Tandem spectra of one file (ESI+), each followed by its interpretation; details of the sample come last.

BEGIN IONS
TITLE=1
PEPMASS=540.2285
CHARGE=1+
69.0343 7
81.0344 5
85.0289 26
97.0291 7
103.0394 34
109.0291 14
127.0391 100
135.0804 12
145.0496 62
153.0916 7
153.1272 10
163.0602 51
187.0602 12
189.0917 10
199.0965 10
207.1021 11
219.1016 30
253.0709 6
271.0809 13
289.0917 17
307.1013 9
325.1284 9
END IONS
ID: Ion C22H38NO14+, likely [M+NH4]+ of C22H34O14; structure open. (p = 0.98). Eluted at 3.8 min.
Peak formulas, by exact mass: 69.0343 C4H5O+; 81.0344 C5H5O+; 85.0289 C4H5O2+; 97.0291 C5H5O2+; 103.0394 C4H7O3+; 109.0291 C6H5O2+; 127.0391 C6H7O3+; 135.0804 C9H11O+; 145.0496 C6H9O4+; 153.0916 C9H13O2+; 153.1272 C10H17O+; 163.0602 C6H11O5+; 187.0602 C8H11O5+; 189.0917 C12H13O2+; 199.0965 C10H15O4+; 207.1021 C12H15O3+; 219.1016 C13H15O3+; 253.0709 C12H13O6+; 271.0809 C12H15O7+; 289.0917 C12H17O8+

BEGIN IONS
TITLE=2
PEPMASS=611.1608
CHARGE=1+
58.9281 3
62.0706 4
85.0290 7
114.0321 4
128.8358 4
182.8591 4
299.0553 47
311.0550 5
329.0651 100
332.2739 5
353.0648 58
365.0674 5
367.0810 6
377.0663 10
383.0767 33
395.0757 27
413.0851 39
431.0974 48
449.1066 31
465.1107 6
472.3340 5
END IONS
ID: Ion formula C27H31O16+; adduct and structure open. Likely class: Flavonoids. (p = 1.00). Eluted at 3.8 min.
Peak formulas, by exact mass: 85.0290 C4H5O2+; 299.0553 C16H11O6+; 311.0550 C17H11O6+; 329.0651 C17H13O7+; 367.0810 C20H15O7+; 383.0767 C20H15O8+; 431.0974 C21H19O10+

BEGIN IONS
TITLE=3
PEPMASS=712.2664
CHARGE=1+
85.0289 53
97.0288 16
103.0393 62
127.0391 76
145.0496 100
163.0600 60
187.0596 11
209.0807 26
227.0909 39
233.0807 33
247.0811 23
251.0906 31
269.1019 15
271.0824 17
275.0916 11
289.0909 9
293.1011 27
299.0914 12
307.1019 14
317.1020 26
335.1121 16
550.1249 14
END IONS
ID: Ion C29H46NO19+, likely [M+NH4]+ of C29H42O19; structure open. Likely class: Saccharolipids. (p = 0.96). Eluted at 3.8 min.
Peak formulas, by exact mass: 85.0289 C4H5O2+; 97.0288 C5H5O2+; 103.0393 C4H7O3+; 127.0391 C6H7O3+; 145.0496 C6H9O4+; 163.0600 C6H11O5+; 187.0596 C8H11O5+; 209.0807 C11H13O4+; 233.0807 C13H13O4+; 247.0811 C10H15O7+; 269.1019 C13H17O6+; 271.0824 C12H15O7+; 275.0916 C15H15O5+; 299.0914 C17H15O5+; 307.1019 C12H19O9+; 317.1020 C17H17O6+; 335.1121 C17H19O7+; 550.1249 C17H28NO19+

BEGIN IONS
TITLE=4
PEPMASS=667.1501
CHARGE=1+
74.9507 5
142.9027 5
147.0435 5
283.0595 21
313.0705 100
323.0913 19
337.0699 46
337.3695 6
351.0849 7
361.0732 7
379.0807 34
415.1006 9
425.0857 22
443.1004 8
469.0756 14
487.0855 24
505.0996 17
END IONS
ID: Ion C29H31O18+, likely [M+H]+ of C29H30O18; structure open. Likely class: Flavonoids. (p = 0.98). Eluted at 3.8 min.
Peak formulas, by exact mass: 147.0435 C9H7O2+; 313.0705 C17H13O6+; 323.0913 C19H15O5+; 361.0732 C21H13O6+; 379.0807 C21H15O7+; 443.1004 C22H19O10+; 469.0756 C23H17O11+; 505.0996 C23H21O13+

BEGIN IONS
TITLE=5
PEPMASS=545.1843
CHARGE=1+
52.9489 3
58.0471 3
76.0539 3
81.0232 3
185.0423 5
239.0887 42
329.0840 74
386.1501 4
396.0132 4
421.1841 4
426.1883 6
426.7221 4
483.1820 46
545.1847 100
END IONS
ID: Ion C22H34NaO14+, likely [M+Na]+ of C22H34O14; structure open. Likely class: Saccharolipids. (p = 0.97). Eluted at 3.8 min.
Peak formulas, by exact mass: 185.0423 C6H10NaO5+; 239.0887 C10H16NaO5+; 329.0840 C12H18NaO9+; 421.1841 C20H30NaO8+; 545.1847 C22H34NaO14+ (precursor)

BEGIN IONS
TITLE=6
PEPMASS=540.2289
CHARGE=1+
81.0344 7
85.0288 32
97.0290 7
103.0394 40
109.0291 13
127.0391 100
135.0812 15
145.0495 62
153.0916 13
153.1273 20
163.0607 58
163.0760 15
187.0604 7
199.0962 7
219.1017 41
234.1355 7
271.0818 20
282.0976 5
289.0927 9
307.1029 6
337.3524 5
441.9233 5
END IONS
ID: Ion C22H38NO14+, likely [M+NH4]+ of C22H34O14; structure open. (p = 0.98). Eluted at 3.8 min.
Peak formulas, by exact mass: 81.0344 C5H5O+; 85.0288 C4H5O2+; 97.0290 C5H5O2+; 103.0394 C4H7O3+; 109.0291 C6H5O2+; 127.0391 C6H7O3+; 135.0812 C9H11O+; 145.0495 C6H9O4+; 153.0916 C9H13O2+; 153.1273 C10H17O+; 163.0607 C6H11O5+; 163.0760 C10H11O2+; 187.0604 C8H11O5+; 199.0962 C10H15O4+; 219.1017 C13H15O3+; 271.0818 C12H15O7+; 282.0976 C13H16NO6+; 289.0927 C12H17O8+; 307.1029 C12H19O9+

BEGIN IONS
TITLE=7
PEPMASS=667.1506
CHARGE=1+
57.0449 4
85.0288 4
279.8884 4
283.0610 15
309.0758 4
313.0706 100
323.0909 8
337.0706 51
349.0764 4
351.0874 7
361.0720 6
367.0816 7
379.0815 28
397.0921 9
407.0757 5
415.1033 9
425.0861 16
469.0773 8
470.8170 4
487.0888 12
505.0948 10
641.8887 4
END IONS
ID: Ion C29H31O18+, likely [M+H]+ of C29H30O18; structure open. Likely class: Flavonoids. (p = 0.97). Eluted at 3.8 min.
Peak formulas, by exact mass: 85.0288 C4H5O2+; 283.0610 C16H11O5+; 309.0758 C18H13O5+; 313.0706 C17H13O6+; 323.0909 C19H15O5+; 337.0706 C19H13O6+; 351.0874 C20H15O6+; 361.0720 C21H13O6+; 367.0816 C20H15O7+; 379.0815 C21H15O7+; 397.0921 C21H17O8+; 407.0757 C22H15O8+; 415.1033 C21H19O9+; 425.0861 C22H17O9+; 469.0773 C23H17O11+; 487.0888 C23H19O12+

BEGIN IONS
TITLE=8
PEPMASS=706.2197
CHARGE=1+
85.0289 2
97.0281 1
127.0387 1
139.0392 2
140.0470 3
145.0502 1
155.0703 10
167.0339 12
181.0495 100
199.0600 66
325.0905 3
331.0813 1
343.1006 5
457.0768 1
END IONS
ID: Ion C29H40NO19+, likely [M+NH4]+ of C29H36O19; structure open. Likely class: Tannins. (p = 0.97). Eluted at 3.8 min.
Peak formulas, by exact mass: 155.0703 C8H11O3+; 167.0339 C8H7O4+; 181.0495 C9H9O4+; 199.0600 C9H11O5+

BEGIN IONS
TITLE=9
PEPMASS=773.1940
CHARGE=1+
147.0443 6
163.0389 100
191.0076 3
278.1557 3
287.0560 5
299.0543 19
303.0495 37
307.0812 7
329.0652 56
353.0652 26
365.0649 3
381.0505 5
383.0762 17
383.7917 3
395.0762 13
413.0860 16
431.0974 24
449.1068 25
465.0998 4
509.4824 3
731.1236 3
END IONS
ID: Ion C36H37O19+, likely [M+H]+ of C36H36O19; structure open. Likely class: Flavonoids. (p = 0.97). Eluted at 3.8 min.
Ranked candidates for C36H36O19 [M+H]+: O=C(C=Cc1ccc(O)c(O)c1)OCC1OC(OC2C(c3c(O)cc4oc(-c5ccc(O)c(O)c5)cc(=O)c4c3O)OC(CO)C(O)C2O)C(O)C(O)C1O (in silico): 0.14; O=C(C=Cc1ccc(O)c(O)c1)OCC1OC(Oc2cc3oc(-c4ccc(O)c(O)c4)cc(=O)c3c(O)c2C2OC(CO)C(O)C(O)C2O)C(O)C(O)C1O (in silico): 0.06; not listed: 0.80
Peak formulas, by exact mass: 147.0443 C9H7O2+; 163.0389 C9H7O3+; 287.0560 C15H11O6+; 303.0495 C15H11O7+; 307.0812 C15H15O7+; 329.0652 C17H13O7+; 353.0652 C19H13O7+; 381.0505 C9H17O16+; 383.0762 C20H15O8+; 395.0762 C21H15O8+; 413.0860 C21H17O9+; 431.0974 C21H19O10+

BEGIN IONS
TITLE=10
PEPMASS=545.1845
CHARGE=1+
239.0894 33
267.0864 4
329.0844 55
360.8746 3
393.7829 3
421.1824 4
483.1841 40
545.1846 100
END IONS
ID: Ion C22H34NaO14+, likely [M+Na]+ of C22H34O14; structure open. Likely class: Saccharolipids. (p = 0.98). Eluted at 3.8 min.
Peak formulas, by exact mass: 239.0894 C10H16NaO5+; 267.0864 C13H15O6+; 329.0844 C12H18NaO9+; 483.1841 C21H32NaO11+; 545.1846 C22H34NaO14+ (precursor)

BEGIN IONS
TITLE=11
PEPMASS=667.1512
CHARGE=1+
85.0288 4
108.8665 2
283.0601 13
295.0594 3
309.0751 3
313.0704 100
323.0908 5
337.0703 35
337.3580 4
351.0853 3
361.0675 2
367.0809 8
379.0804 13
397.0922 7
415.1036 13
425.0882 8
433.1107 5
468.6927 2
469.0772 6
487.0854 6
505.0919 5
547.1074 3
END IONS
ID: Ion C29H31O18+, likely [M+H]+ of C29H30O18; structure open. Likely class: Flavonoids. (p = 0.94). Eluted at 3.8 min.
Peak formulas, by exact mass: 283.0601 C16H11O5+; 313.0704 C17H13O6+; 323.0908 C19H15O5+; 337.0703 C19H13O6+; 367.0809 C20H15O7+; 397.0922 C21H17O8+; 415.1036 C21H19O9+; 425.0882 C22H17O9+; 469.0772 C23H17O11+

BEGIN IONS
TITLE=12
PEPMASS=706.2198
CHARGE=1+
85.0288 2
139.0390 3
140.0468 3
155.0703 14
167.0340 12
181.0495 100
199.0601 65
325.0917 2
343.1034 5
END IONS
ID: Ion C29H40NO19+, likely [M+NH4]+ of C29H36O19; structure open. Likely class: Tannins. (p = 0.97). Eluted at 3.8 min.
Peak formulas, by exact mass: 155.0703 C8H11O3+; 167.0340 C8H7O4+; 181.0495 C9H9O4+; 199.0601 C9H11O5+; 343.1034 C15H19O9+

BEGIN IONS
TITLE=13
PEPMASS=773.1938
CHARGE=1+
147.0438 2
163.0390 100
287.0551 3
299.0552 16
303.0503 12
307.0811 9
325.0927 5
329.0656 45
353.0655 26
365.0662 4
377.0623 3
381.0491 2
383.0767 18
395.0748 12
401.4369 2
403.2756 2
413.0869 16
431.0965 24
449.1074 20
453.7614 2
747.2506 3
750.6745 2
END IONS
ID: Ion C36H37O19+, likely [M+H]+ of C36H36O19; structure open. Likely class: Flavonoids. (p = 0.98). Eluted at 3.8 min.
Ranked candidates for C36H36O19 [M+H]+: O=C(C=Cc1ccc(O)c(O)c1)OCC1OC(OC2C(c3c(O)cc4oc(-c5ccc(O)c(O)c5)cc(=O)c4c3O)OC(CO)C(O)C2O)C(O)C(O)C1O (in silico): 0.14; O=C(C=Cc1ccc(O)c(O)c1)OCC1OC(Oc2cc3oc(-c4ccc(O)c(O)c4)cc(=O)c3c(O)c2C2OC(CO)C(O)C(O)C2O)C(O)C(O)C1O (in silico): 0.06; not listed: 0.80
Peak formulas, by exact mass: 163.0390 C9H7O3+; 299.0552 C16H11O6+; 303.0503 C15H11O7+; 307.0811 C15H15O7+; 325.0927 C15H17O8+; 329.0656 C17H13O7+; 353.0655 C19H13O7+; 383.0767 C20H15O8+; 413.0869 C21H17O9+; 431.0965 C21H19O10+; 449.1074 C21H21O11+

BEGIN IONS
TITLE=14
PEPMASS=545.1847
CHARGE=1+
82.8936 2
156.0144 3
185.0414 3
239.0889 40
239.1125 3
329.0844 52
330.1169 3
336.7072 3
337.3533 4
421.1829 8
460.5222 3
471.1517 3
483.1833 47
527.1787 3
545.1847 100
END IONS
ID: Ion C22H34NaO14+, likely [M+Na]+ of C22H34O14; structure open. Likely class: Saccharolipids. (p = 0.97). Eluted at 3.8 min.
Peak formulas, by exact mass: 239.0889 C10H16NaO5+; 239.1125 C9H19O7+; 329.0844 C12H18NaO9+; 421.1829 C20H30NaO8+; 471.1517 C21H27O12+; 483.1833 C21H32NaO11+; 545.1847 C22H34NaO14+ (precursor)

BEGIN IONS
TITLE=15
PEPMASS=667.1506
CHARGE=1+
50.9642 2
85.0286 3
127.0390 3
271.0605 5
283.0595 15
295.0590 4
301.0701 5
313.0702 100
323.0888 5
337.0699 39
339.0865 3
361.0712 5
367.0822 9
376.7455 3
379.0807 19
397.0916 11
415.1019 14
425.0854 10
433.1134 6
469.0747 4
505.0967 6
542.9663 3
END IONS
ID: Ion C29H31O18+, likely [M+H]+ of C29H30O18; structure open. Likely class: Flavonoids. (p = 0.95). Eluted at 3.8 min.
Peak formulas, by exact mass: 271.0605 C15H11O5+; 283.0595 C16H11O5+; 301.0701 C16H13O6+; 313.0702 C17H13O6+; 361.0712 C21H13O6+; 367.0822 C20H15O7+; 379.0807 C21H15O7+; 397.0916 C21H17O8+; 415.1019 C21H19O9+; 433.1134 C21H21O10+; 505.0967 C23H21O13+

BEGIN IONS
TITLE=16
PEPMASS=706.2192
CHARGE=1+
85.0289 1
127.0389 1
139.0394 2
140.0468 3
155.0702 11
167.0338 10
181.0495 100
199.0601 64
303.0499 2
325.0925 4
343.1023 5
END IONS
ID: Ion C29H40NO19+, likely [M+NH4]+ of C29H36O19; structure open. Likely class: Tannins. (p = 0.97). Eluted at 3.8 min.
Peak formulas, by exact mass: 155.0702 C8H11O3+; 167.0338 C8H7O4+; 181.0495 C9H9O4+; 199.0601 C9H11O5+; 325.0925 C15H17O8+; 343.1023 C15H19O9+

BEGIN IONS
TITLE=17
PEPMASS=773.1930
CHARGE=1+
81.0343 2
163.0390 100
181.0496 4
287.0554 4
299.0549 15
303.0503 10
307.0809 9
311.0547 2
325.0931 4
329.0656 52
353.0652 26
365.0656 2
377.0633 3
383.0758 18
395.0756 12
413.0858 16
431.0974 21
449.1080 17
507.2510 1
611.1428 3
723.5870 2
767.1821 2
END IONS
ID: Ion C36H37O19+, likely [M+H]+ of C36H36O19; structure open. Likely class: Flavonoids. (p = 0.99). Eluted at 3.8 min.
Ranked candidates for C36H36O19 [M+H]+: O=C(C=Cc1ccc(O)c(O)c1)OCC1OC(OC2C(c3c(O)cc4oc(-c5ccc(O)c(O)c5)cc(=O)c4c3O)OC(CO)C(O)C2O)C(O)C(O)C1O (in silico): 0.14; O=C(C=Cc1ccc(O)c(O)c1)OCC1OC(Oc2cc3oc(-c4ccc(O)c(O)c4)cc(=O)c3c(O)c2C2OC(CO)C(O)C(O)C2O)C(O)C(O)C1O (in silico): 0.06; not listed: 0.80
Peak formulas, by exact mass: 163.0390 C9H7O3+; 299.0549 C16H11O6+; 303.0503 C15H11O7+; 307.0809 C15H15O7+; 329.0656 C17H13O7+; 353.0652 C19H13O7+; 383.0758 C20H15O8+; 395.0756 C21H15O8+; 431.0974 C21H19O10+; 449.1080 C21H21O11+

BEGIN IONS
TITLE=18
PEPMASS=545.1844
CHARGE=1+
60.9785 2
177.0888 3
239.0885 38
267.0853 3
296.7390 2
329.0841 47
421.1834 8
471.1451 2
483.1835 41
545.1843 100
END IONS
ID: Ion C22H34NaO14+, likely [M+Na]+ of C22H34O14; structure open. Likely class: Saccharolipids. (p = 0.98). Eluted at 3.8 min.
Peak formulas, by exact mass: 177.0888 C9H14NaO2+; 239.0885 C10H16NaO5+; 267.0853 C11H16NaO6+; 329.0841 C12H18NaO9+; 421.1834 C20H30NaO8+; 483.1835 C21H32NaO11+; 545.1843 C22H34NaO14+ (precursor)

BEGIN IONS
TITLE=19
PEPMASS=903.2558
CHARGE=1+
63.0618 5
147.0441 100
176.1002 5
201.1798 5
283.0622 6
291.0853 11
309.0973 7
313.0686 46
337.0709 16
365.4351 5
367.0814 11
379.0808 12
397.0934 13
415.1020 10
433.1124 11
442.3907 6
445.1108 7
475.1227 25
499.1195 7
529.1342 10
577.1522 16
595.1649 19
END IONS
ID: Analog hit: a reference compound | COc1cc(-c2cc(=O)c3c(O)c(C4OC(CO)C(O)C(OC5OC(CO)C(O)C(O)C5OC5OC(CO)C(O)C(O)C5O)C4OC(=O)C=Cc4ccc(O)cc4)c(O)cc3o2)ccc1O | [M+H]+ | delta -30.0106 | -CH2O. Formula C42H46O22, [M+H]+. The formula is firmer than the structure. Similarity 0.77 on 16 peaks. Eluted at 3.8 min.
Peak formulas, by exact mass: 147.0441 C9H7O2+; 283.0622 C16H11O5+; 309.0973 C15H17O7+; 337.0709 C19H13O6+; 367.0814 C20H15O7+; 379.0808 C21H15O7+; 397.0934 C21H17O8+; 415.1020 C21H19O9+; 433.1124 C21H21O10+; 475.1227 C23H23O11+; 529.1342 C26H25O12+; 595.1649 C27H31O15+

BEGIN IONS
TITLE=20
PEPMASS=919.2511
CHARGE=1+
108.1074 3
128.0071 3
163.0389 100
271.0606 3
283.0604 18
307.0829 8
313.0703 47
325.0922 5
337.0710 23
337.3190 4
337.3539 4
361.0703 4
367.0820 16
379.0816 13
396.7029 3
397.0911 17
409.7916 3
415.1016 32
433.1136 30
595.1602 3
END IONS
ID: Ion formula C42H47O23+; adduct and structure open. Likely class: Flavonoids. (p = 1.00). Eluted at 3.9 min.
Peak formulas, by exact mass: 163.0389 C9H7O3+; 283.0604 C16H11O5+; 307.0829 C15H15O7+; 313.0703 C17H13O6+; 325.0922 C15H17O8+; 337.0710 C19H13O6+; 361.0703 C21H13O6+; 367.0820 C20H15O7+; 379.0816 C21H15O7+; 397.0911 C21H17O8+; 415.1016 C21H19O9+; 433.1136 C21H21O10+

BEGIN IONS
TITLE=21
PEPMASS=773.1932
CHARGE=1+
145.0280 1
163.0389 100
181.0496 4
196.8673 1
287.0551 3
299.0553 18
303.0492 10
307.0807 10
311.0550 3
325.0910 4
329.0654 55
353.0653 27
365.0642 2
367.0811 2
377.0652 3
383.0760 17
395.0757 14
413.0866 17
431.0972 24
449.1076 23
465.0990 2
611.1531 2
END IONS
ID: Ion C36H37O19+, likely [M+H]+ of C36H36O19; structure open. Likely class: Flavonoids. (p = 0.99). Eluted at 3.9 min.
Ranked candidates for C36H36O19 [M+H]+: O=C(C=Cc1ccc(O)c(O)c1)OCC1OC(OC2C(c3c(O)cc4oc(-c5ccc(O)c(O)c5)cc(=O)c4c3O)OC(CO)C(O)C2O)C(O)C(O)C1O (in silico): 0.14; O=C(C=Cc1ccc(O)c(O)c1)OCC1OC(Oc2cc3oc(-c4ccc(O)c(O)c4)cc(=O)c3c(O)c2C2OC(CO)C(O)C(O)C2O)C(O)C(O)C1O (in silico): 0.06; not listed: 0.80
Peak formulas, by exact mass: 163.0389 C9H7O3+; 299.0553 C16H11O6+; 307.0807 C15H15O7+; 329.0654 C17H13O7+; 353.0653 C19H13O7+; 383.0760 C20H15O8+; 395.0757 C21H15O8+; 413.0866 C21H17O9+; 431.0972 C21H19O10+; 449.1076 C21H21O11+

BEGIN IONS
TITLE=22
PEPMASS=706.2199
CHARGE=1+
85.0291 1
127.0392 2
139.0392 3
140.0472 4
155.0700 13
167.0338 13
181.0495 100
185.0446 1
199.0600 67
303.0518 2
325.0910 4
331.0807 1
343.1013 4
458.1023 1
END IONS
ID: Ion C29H40NO19+, likely [M+NH4]+ of C29H36O19; structure open. Likely class: Tannins. (p = 0.97). Eluted at 3.9 min.
Peak formulas, by exact mass: 155.0700 C8H11O3+; 167.0338 C8H7O4+; 181.0495 C9H9O4+; 199.0600 C9H11O5+

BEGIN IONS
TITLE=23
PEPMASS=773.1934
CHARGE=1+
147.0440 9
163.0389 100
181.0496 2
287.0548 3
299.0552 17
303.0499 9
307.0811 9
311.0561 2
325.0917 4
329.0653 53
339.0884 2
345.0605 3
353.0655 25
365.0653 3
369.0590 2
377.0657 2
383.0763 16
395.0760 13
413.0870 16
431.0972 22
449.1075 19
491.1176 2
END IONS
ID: Ion C36H37O19+, likely [M+H]+ of C36H36O19; structure open. Likely class: Flavonoids. (p = 0.99). Eluted at 3.9 min.
Ranked candidates for C36H36O19 [M+H]+: O=C(C=Cc1ccc(O)c(O)c1)OCC1OC(OC2C(c3c(O)cc4oc(-c5ccc(O)c(O)c5)cc(=O)c4c3O)OC(CO)C(O)C2O)C(O)C(O)C1O (in silico): 0.14; O=C(C=Cc1ccc(O)c(O)c1)OCC1OC(Oc2cc3oc(-c4ccc(O)c(O)c4)cc(=O)c3c(O)c2C2OC(CO)C(O)C(O)C2O)C(O)C(O)C1O (in silico): 0.06; not listed: 0.80
Peak formulas, by exact mass: 147.0440 C9H7O2+; 163.0389 C9H7O3+; 299.0552 C16H11O6+; 303.0499 C15H11O7+; 307.0811 C15H15O7+; 325.0917 C15H17O8+; 329.0653 C17H13O7+; 353.0655 C19H13O7+; 383.0763 C20H15O8+; 395.0760 C21H15O8+; 413.0870 C21H17O9+; 431.0972 C21H19O10+; 449.1075 C21H21O11+

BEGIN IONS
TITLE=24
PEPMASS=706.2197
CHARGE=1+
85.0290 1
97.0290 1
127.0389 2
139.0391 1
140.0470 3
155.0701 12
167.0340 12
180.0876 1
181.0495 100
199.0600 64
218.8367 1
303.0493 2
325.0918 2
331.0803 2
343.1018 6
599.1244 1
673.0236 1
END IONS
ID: Ion C29H40NO19+, likely [M+NH4]+ of C29H36O19; structure open. Likely class: Tannins. (p = 0.97). Eluted at 3.9 min.
Peak formulas, by exact mass: 155.0701 C8H11O3+; 167.0340 C8H7O4+; 181.0495 C9H9O4+; 199.0600 C9H11O5+; 343.1018 C15H19O9+

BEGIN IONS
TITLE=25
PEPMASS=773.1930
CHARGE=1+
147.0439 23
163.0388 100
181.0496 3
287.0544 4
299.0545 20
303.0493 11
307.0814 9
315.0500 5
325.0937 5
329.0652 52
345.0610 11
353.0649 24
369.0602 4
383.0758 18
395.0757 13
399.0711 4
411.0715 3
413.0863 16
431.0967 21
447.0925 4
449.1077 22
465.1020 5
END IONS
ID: Ion C36H37O19+, likely [M+H]+ of C36H36O19; structure open. Likely class: Flavonoids. (p = 0.97). Eluted at 3.9 min.
Ranked candidates for C36H36O19 [M+H]+: O=C(C=Cc1ccc(O)c(O)c1)OCC1OC(OC2C(c3c(O)cc4oc(-c5ccc(O)c(O)c5)cc(=O)c4c3O)OC(CO)C(O)C2O)C(O)C(O)C1O (in silico): 0.14; O=C(C=Cc1ccc(O)c(O)c1)OCC1OC(Oc2cc3oc(-c4ccc(O)c(O)c4)cc(=O)c3c(O)c2C2OC(CO)C(O)C(O)C2O)C(O)C(O)C1O (in silico): 0.06; not listed: 0.80
Peak formulas, by exact mass: 147.0439 C9H7O2+; 163.0388 C9H7O3+; 299.0545 C16H11O6+; 307.0814 C15H15O7+; 315.0500 C16H11O7+; 325.0937 C15H17O8+; 329.0652 C17H13O7+; 345.0610 C17H13O8+; 353.0649 C19H13O7+; 369.0602 C19H13O8+; 383.0758 C20H15O8+; 395.0757 C21H15O8+; 413.0863 C21H17O9+; 431.0967 C21H19O10+; 447.0925 C21H19O11+; 449.1077 C21H21O11+; 465.1020 C21H21O12+

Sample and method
Organism: Oxalis triangularis
Mass spectrometer: Orbitrap Fusion
Setting: botanical garden, adult live plants
Material: leaf
Project: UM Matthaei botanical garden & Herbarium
